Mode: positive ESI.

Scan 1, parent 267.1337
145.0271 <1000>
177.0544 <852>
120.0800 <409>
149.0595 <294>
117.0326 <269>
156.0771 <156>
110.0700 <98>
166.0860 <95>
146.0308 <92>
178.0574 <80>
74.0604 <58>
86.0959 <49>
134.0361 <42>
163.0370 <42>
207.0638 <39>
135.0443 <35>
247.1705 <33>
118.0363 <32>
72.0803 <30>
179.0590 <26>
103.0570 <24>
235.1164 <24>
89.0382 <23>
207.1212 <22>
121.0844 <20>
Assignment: Main product ions: 177.0544 C10H9O3+, 166.0860 C9H12NO2+, 149.0595 C9H9O2+, 145.0271 C9H5O2+, 120.0800 C8H10N+, 117.0326 C8H5O+. C13H19N2O4+; most likely C13H18N2O4 as [M+H]+. No structure assigned. Confidence 0.73. Retention time: 60 s.

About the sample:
Source given for the study: food metagenome
Mass spectrometer: maXis
Study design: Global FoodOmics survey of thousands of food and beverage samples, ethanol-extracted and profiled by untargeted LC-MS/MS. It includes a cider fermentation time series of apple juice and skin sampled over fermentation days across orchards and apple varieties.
Material: food
Method: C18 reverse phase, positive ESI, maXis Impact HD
Extract: ethanol-water
Dataset: GFOP - Food - Plate1-26;28
